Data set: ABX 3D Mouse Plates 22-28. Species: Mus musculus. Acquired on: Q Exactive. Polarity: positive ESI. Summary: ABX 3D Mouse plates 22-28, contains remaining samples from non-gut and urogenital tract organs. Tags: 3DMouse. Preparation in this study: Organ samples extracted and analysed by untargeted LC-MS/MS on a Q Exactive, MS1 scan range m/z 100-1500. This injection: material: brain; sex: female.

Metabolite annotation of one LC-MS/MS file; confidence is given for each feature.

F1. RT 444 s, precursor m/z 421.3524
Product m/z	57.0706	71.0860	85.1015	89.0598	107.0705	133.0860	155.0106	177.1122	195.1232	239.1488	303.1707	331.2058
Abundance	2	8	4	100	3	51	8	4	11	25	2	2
annotation	-	C5H11+	-	-	-	-	-	-	C8H19O5+	C10H23O6+	-	-
Best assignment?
Likely formula C23H48O6 ([M+H]+, ion C23H49O6+).
Structure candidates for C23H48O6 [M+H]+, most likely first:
  2-[2-[2-[2-(2-tridecoxyethoxy)ethoxy]ethoxy]ethoxy]ethanol, CCCCCCCCCCCCCOCCOCCOCCOCCOCCO (0.16)
  CCCCCCCCCCCC(C)OCCOCCOCCOCCOCCO (in silico) (0.08)
  none of these (0.76)

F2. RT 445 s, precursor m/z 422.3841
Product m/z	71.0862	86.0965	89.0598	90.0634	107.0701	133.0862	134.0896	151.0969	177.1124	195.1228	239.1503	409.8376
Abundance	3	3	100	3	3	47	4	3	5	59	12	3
annotation	-	-	-	-	-	-	-	-	-	C8H19O5+	-	-
Best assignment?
Likely formula C23H48O5 ([M+NH4]+, ion C23H52NO5+).
Structure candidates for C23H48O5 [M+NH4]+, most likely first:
  2-[2-[2-(2-pentadecoxyethoxy)ethoxy]ethoxy]ethanol, CCCCCCCCCCCCCCCOCCOCCOCCOCCO (0.48)
  none of these (0.52)

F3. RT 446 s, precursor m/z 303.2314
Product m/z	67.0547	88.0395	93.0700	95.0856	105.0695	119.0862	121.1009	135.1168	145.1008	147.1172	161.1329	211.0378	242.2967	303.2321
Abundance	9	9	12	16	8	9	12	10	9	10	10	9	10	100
annotation	C5H7+	-	C7H9+	C7H11+	C8H9+	C9H11+	C9H13+	C10H15+	C11H13+	C11H15+	C12H17+	-	-	C20H31O2+ (precursor)
What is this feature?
Composition C20H31O2+; not identified further.
Structure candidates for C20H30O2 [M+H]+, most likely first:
  Metenolone, CC1=CC(=O)CC2CCC3C4CCC(O)C4(C)CCC3C12C (0.24)
  none of these (0.76)

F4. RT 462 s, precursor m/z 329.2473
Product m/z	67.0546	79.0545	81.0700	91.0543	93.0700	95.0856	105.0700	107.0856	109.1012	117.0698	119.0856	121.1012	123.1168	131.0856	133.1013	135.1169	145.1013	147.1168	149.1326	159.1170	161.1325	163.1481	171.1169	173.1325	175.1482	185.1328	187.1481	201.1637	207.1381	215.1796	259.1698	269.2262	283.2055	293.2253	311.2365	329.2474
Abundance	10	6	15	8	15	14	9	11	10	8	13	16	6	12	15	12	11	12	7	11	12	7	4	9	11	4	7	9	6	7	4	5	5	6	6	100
annotation	C5H7+	C6H7+	C6H9+	C7H7+	C7H9+	C7H11+	C8H9+	C8H11+	C8H13+	C9H9+	C9H11+	C9H13+	C9H15+	C10H11+	C10H13+	C10H15+	C11H13+	C11H15+	C11H17+	C12H15+	C12H17+	C12H19+	C13H15+	C13H17+	C13H19+	C14H17+	C14H19+	C15H21+	C13H19O2+	C16H23+	-	-	C20H27O+	-	C22H31O+	C22H33O2+ (precursor)
Identity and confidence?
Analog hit: FA 20:4;O | [M+H-H2O]+ | delta +26.0157 | +C2H2. That gives C22H33O2+. Likely change: C2H2 more (two carbons and a double bond). Treat the relationship as a lead only.

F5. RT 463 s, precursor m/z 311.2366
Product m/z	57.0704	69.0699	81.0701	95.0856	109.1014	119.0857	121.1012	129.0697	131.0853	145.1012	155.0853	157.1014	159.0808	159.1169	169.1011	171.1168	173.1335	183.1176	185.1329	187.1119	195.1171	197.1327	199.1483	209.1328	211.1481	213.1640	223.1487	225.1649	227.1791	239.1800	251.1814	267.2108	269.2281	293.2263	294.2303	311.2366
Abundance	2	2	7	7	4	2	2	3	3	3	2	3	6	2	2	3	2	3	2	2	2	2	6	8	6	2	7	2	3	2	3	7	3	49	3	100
annotation	C4H9+	-	C6H9+	C7H11+	C8H13+	C9H11+	C9H13+	C10H9+	C10H11+	C11H13+	C12H11+	C12H13+	C11H11O+	C12H15+	-	C13H15+	-	C14H15+	C14H17+	C13H15O+	C15H15+	C15H17+	C15H19+	C16H17+	C16H19+	C16H21+	C17H19+	-	C17H23+	-	-	C20H27+	-	C22H29+	-	C22H31O+ (precursor)
What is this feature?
Composition C22H31O+; not identified further.

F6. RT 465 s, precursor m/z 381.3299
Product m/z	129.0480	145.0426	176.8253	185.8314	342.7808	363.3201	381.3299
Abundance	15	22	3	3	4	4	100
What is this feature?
Unassigned.

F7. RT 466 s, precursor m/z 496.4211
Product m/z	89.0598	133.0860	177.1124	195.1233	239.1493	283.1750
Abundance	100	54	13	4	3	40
annotation	-	-	-	-	-	C12H27O7+
Best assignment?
Likely formula C26H54O7 ([M+NH4]+, ion C26H58NO7+). Class: Organooxygen compounds.
Structure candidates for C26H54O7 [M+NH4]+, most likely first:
  3,6,9,12,15,18-Hexaoxadotriacontan-1-ol, CCCCCCCCCCCCCCOCCOCCOCCOCCOCCOCCO (0.30)
  CCCCCCCCCCCCC(C)OCCOCCOCCOCCOCCOCCO (in silico) (0.07)
  none of these (0.63)

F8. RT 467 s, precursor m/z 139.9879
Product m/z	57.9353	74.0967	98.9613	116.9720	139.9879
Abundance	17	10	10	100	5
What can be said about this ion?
No confident match or formula.

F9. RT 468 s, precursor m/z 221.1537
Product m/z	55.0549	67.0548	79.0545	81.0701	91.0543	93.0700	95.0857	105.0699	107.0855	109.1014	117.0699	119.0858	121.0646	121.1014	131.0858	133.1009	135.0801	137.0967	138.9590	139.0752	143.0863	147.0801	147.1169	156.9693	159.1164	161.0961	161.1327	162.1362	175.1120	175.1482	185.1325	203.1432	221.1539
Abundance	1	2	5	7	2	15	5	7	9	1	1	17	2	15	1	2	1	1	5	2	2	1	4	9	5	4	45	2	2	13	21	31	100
annotation	-	C5H7+	C6H7+	C6H9+	C7H7+	C7H9+	C7H11+	C8H9+	C8H11+	-	-	C9H11+	-	C9H13+	-	C10H13+	-	-	-	-	C11H11+	-	C11H15+	-	C12H15+	C11H13O+	C12H17+	-	-	C13H19+	C14H17+	C14H19O+	C14H21O2+ (precursor)
Which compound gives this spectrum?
Composition C14H21O2+; not identified further.

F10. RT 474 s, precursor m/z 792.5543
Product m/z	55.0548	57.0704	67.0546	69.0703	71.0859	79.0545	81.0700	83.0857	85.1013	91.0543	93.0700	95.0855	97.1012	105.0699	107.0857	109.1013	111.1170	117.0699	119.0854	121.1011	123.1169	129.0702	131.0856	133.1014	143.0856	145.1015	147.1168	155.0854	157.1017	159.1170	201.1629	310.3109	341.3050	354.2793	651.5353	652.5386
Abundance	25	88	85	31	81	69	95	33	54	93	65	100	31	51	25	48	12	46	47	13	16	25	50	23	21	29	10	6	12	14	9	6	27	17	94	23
annotation	C4H7+	C4H9+	C5H7+	C5H9+	C5H11+	C6H7+	C6H9+	C6H11+	C6H13+	C7H7+	C7H9+	C7H11+	C7H13+	C8H9+	C8H11+	C8H13+	C8H15+	C9H9+	C9H11+	C9H13+	C9H15+	C10H9+	C10H11+	C10H13+	C11H11+	C11H13+	C11H15+	C12H11+	C12H13+	C12H15+	-	C20H40NO+	C21H41O3+	C24H36NO+	C43H71O4+	-
Identity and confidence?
Lipid: PE 40:6 (C45H78NO8P, [M+H]+). Only the total of carbons and double bonds is known.

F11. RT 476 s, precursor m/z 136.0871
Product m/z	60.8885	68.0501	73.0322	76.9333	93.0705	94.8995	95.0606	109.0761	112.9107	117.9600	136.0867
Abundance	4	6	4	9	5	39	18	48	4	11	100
annotation	-	C4H6N+	-	-	-	-	C5H7N2+	C6H9N2+	-	-	C7H10N3+ (precursor)
What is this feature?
Composition C7H10N3+; not identified further.

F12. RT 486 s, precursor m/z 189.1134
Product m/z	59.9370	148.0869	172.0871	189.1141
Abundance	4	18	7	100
annotation	-	C8H10N3+	C10H10N3+	C10H13N4+ (precursor)
What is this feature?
Composition C10H13N4+; not identified further.

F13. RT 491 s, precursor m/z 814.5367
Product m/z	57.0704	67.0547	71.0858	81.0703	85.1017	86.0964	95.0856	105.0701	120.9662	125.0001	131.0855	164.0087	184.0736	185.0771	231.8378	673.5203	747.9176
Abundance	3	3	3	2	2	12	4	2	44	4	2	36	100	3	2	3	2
annotation	-	-	-	-	-	C5H12N+	C7H11+	-	-	-	-	C2H8NNaO4P+	-	-	-	-	-
What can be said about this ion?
Composition C45H78NNaO8P+; not identified further. This ion alone may not settle the call.

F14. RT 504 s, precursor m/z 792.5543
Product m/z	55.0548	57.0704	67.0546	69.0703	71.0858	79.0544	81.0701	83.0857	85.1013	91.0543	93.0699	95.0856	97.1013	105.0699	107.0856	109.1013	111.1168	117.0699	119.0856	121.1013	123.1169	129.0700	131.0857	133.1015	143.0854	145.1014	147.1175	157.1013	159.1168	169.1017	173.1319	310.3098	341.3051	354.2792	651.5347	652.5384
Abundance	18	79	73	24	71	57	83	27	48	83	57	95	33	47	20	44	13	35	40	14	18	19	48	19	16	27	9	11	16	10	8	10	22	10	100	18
annotation	C4H7+	C4H9+	C5H7+	C5H9+	C5H11+	C6H7+	C6H9+	C6H11+	C6H13+	C7H7+	C7H9+	C7H11+	C7H13+	C8H9+	C8H11+	C8H13+	C8H15+	C9H9+	C9H11+	C9H13+	C9H15+	C10H9+	C10H11+	C10H13+	C11H11+	C11H13+	C11H15+	C12H13+	C12H15+	C13H13+	C13H17+	C20H40NO+	C21H41O3+	C24H36NO+	C43H71O4+	-
Identity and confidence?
Composition C45H79NO8P+; not identified further. Class: Glycerophospholipids.

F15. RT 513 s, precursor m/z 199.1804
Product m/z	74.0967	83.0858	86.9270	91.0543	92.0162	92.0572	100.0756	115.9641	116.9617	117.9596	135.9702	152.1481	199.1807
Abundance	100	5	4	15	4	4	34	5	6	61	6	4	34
annotation	C4H12N+	C6H11+	-	C7H7+	-	-	C5H10NO+	-	-	-	-	-	C11H23N2O+ (precursor)
Identity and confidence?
Likely formula C11H22N2O ([M+H]+, ion C11H23N2O+).
Structure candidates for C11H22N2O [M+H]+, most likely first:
  3-cyclohexyl-1,1-diethylurea, CCN(CC)C(=O)NC1CCCCC1 (0.38)
  none of these (0.62)

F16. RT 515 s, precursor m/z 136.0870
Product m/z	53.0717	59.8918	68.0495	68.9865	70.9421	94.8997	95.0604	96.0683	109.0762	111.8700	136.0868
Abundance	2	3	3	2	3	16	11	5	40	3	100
annotation	-	-	C4H6N+	-	-	-	C5H7N2+	-	C6H9N2+	-	C7H10N3+ (precursor)
Best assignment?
Composition C7H10N3+; not identified further.

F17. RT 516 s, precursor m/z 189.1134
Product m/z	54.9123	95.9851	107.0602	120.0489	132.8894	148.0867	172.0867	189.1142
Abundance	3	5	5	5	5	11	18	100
annotation	-	-	C6H7N2+	-	-	C8H10N3+	C10H10N3+	C10H13N4+ (precursor)
What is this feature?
Composition C10H13N4+; not identified further.

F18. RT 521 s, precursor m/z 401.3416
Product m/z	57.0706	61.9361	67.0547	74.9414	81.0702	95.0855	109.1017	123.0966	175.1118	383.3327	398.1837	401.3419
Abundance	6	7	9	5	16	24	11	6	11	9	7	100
annotation	C4H9+	-	C5H7+	-	C6H9+	C7H11+	C8H13+	-	C12H15O+	C27H43O+	-	C27H45O2+ (precursor)
Which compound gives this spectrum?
Composition C27H45O2+; not identified further.
